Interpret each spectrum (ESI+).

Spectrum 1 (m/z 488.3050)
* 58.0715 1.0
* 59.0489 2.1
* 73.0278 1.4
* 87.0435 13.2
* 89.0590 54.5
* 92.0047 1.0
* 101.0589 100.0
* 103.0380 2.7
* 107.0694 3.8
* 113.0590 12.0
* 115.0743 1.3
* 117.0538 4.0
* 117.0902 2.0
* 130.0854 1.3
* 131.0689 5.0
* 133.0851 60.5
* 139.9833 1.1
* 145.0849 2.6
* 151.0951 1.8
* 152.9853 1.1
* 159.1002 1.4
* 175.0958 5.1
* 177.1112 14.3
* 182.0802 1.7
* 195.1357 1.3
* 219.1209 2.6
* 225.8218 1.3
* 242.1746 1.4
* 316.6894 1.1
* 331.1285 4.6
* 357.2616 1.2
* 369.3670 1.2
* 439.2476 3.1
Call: Likely formula C21H42O11 ([M+NH4]+, ion C21H46NO11+). Estimated probability 0.97. It comes off at 4.8 min.
Fragment ions: 177.1112 = C8H17O4+; 175.0958 = C8H15O4+; 133.0851 = C6H13O3+; 131.0689 = C6H11O3+; 113.0590 = C6H9O2+; 101.0589 = C5H9O2+; 89.0590 = C4H9O2+; 87.0435 = C4H7O2+

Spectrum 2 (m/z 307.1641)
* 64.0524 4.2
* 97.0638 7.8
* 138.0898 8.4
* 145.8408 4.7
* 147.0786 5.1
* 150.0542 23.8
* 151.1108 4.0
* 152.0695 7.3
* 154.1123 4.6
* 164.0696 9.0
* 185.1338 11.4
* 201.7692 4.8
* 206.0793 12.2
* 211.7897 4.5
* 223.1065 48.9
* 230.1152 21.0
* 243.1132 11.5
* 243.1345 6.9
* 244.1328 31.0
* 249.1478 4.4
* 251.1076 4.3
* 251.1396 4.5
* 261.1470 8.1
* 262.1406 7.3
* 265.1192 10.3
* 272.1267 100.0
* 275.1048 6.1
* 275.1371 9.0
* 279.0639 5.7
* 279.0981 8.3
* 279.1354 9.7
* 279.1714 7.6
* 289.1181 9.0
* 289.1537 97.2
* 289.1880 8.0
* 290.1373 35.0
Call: The ion is C16H23N2O4+. Estimated probability 0.99. It comes off at 5.0 min.
Fragment ions: 290.1373 = C16H20NO4+ loss of NH3; 289.1537 = C16H21N2O3+ loss of H2O; 275.1371 = C15H19N2O3+ loss of CH4O; 272.1267 = C16H18NO3+ loss of H2O + NH3; 249.1478 = C15H21O3+ loss of CH2N2O; 230.1152 = C14H16NO2+ loss of C2H7NO2; 223.1065 = C11H15N2O3+ loss of C5H8O; 206.0793 = C11H12NO3+; 164.0696 = C9H10NO2+; 152.0695 = C8H10NO2+; 151.1108 = C10H15O+; 150.0542 = C8H8NO2+; 147.0786 = C10H11O+; 138.0898 = C8H12NO+; 97.0638 = C6H9O+

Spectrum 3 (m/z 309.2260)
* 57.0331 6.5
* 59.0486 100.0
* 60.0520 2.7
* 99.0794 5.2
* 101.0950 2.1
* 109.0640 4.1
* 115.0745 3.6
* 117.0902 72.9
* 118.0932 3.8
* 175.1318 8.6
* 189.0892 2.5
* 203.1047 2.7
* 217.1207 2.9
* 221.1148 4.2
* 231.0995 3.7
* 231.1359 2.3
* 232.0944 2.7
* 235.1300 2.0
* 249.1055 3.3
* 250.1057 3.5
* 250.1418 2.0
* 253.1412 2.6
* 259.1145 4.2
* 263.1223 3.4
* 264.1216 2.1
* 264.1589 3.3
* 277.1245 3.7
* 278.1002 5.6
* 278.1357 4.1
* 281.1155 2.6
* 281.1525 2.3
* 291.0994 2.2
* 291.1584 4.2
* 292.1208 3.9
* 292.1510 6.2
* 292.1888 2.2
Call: Likely formula C15H32O6 ([M+H]+, ion C15H33O6+). Likely class: Organooxygen compounds. Estimated probability 0.95. It comes off at 5.0 min.
Fragment ions: 175.1318 = C9H19O3+; 117.0902 = C6H13O2+; 109.0640 = C7H9O+; 99.0794 = C6H11O+; 59.0486 = C3H7O+; 57.0331 = C3H5O+
Candidates for C15H32O6 [M+H]+, with the chance of each: PPG (5), CC(O)COC(C)COC(C)COC(C)COC(C)CO: 30%; CC(O)COCC(C)OC(C)COCC(C)OC(C)CO: 4%; CC(O)COC(C)COCC(C)OCC(C)OCC(C)O: 4%; none of these: 62%

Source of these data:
Source given for the study: environmental samples
Acquired on: LTQ Orbitrap Elite
Material: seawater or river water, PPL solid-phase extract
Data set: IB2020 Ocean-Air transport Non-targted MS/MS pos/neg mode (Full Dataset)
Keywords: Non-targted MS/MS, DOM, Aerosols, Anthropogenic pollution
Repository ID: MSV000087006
